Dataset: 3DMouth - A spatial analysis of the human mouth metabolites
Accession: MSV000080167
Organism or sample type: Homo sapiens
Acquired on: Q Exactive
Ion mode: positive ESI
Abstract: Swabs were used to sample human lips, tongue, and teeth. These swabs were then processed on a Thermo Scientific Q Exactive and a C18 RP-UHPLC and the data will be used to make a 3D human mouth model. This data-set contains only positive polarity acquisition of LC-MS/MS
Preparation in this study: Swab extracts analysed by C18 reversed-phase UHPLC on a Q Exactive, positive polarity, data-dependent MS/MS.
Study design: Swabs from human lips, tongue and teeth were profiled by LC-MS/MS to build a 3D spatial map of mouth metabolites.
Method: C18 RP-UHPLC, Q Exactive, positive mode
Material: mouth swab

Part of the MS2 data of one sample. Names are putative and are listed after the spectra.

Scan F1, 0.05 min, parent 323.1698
[83.051]=4
[89.060]=4 = C4H9O2+
[101.061]=5 = C5H9O2+
[111.044]=29 = C6H7O2+
[129.055]=10 = C6H9O3+
[155.070]=45
[156.076]=5
[173.081]=59
[174.084]=6
[199.096]=9
[217.078]=4
[217.107]=100 = C10H17O5+
[218.110]=13
[261.133]=7 = C12H21O6+ (loss of C2H6O2)
Scan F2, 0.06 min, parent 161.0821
[79.030]=11 = C4H3N2+ (loss of C4H6N2)
[92.050]=9 = C6H6N+ (loss of C2H3N3)
[93.045]=57 = C5H5N2+ (loss of C3H4N2)
[95.061]=17 = C5H7N2+ (loss of C3H2N2)
[96.045]=24
[107.061]=6 = C6H7N2+ (loss of C2H2N2)
[108.056]=6 = C5H6N3+ (loss of C3H3N)
[111.056]=10
[119.061]=19 = C7H7N2+ (loss of CH2N2)
[120.056]=87 = C6H6N3+ (loss of C2H3N)
[121.064]=25
[134.071]=18 = C7H8N3+ (loss of HCN)
[136.051]=4
[161.082]=100 = C8H9N4+ precursor
Scan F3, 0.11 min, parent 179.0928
[95.061]=23 = C5H7N2+ (loss of C3H4N2O)
[110.073]=3
[120.057]=4
[137.082]=100 = C6H9N4+ (loss of C2H2O)
[138.087]=6
[161.084]=4
[179.093]=13 = C8H11N4O+ precursor
Scan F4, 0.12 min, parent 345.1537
[79.904]=5
[83.050]=6 = C5H7O+
[96.021]=5
[111.045]=18 = C6H7O2+
[127.076]=5 = C7H11O2+
[129.092]=4 = C7H13O2+
[155.070]=100
[173.081]=56
[174.087]=8
[217.110]=25 = C10H17O5+
[345.153]=35 = C16H25O8+ precursor
Scan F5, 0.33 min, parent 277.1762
[86.060]=2
[100.076]=45 = C5H10NO+
[101.079]=3
[102.092]=3 = C5H12NO+
[112.076]=13 = C6H10NO+
[114.092]=5 = C6H12NO+
[128.071]=2
[130.086]=40 = C6H12NO2+
[131.090]=3
[159.089]=3
[174.112]=64 = C8H16NO3+
[175.116]=7
[180.904]=4
[277.175]=100 = C12H25N2O5+ precursor
Scan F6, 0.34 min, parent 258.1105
[86.097]=6 = C5H12N+
[104.107]=100 = C5H14NO+
[105.111]=7
[112.896]=5
[114.091]=18 = C6H12NO+
[114.893]=5
[125.000]=11 = C2H6O4P+
[155.070]=5
[184.073]=8 = C5H15NO4P+ (loss of C3H6O2)
[196.878]=4
[201.933]=4
[236.941]=31
[254.951]=45
[258.110]=19 = C8H21NO6P+ precursor
Scan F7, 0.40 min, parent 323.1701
[85.029]=22 = C4H5O2+
[97.029]=13 = C5H5O2+
[111.044]=27 = C6H7O2+
[112.051]=62
[154.942]=16
[155.070]=41
[172.952]=53
[173.081]=57
[190.963]=24
[217.107]=100 = C10H17O5+
[218.111]=12
[244.973]=27
[252.918]=38
[270.929]=27
Scan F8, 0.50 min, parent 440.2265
[86.878]=2
[112.088]=6 = C5H10N3+
[116.071]=23 = C5H10NO2+
[127.088]=3 = C6H11N2O+
[173.092]=33
[196.249]=3
[209.095]=6
[240.148]=5
[268.140]=27
[308.139]=3
[440.225]=100 = C18H30N7O6+ precursor

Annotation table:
F1 (323.1698): The ion is C14H27O8+. Likely class: Fatty Acyls. (p = 0.98)
F2 (161.0821): The ion is C8H9N4+. (p = 1.00)
F3 (179.0928): Ion C8H11N4O+, likely [M+H]+ of C8H10N4O; structure open. (p = 0.91)
F4 (345.1537): The ion is C16H25O8+.
F5 (277.1762): Ion C12H25N2O5+, likely [M+H]+ of C12H24N2O5; structure open. Likely class: Oxazinanes.
Chance of each structure for C12H24N2O5 [M+H]+: [O-][N+]1(CCOCC[N+]2([O-])CCOCC2)CCOCC1 (in silico) 0.15; 4-[2-(2-morpholin-4-yloxyethoxy)ethoxy]morpholine, C(CON1CCOCC1)OCCON1CCOCC1 0.04; none of these 0.81
F6 (258.1105): The ion is C8H21NO6P+. (p = 0.99)
F7 (323.1701): The ion is C14H27O8+. (p = 0.98)
F8 (440.2265): Ion C18H30N7O6+, likely [M+H]+ of C18H29N7O6; structure open. Likely class: Polypeptides.
Chance of each structure for C18H29N7O6 [M+H]+: N=C(N)NCCCC(NC(=O)C1CCC(=O)N1)C(=O)NCC(=O)N1CCCC1C(=O)O (in silico) 0.18; none of these 0.82
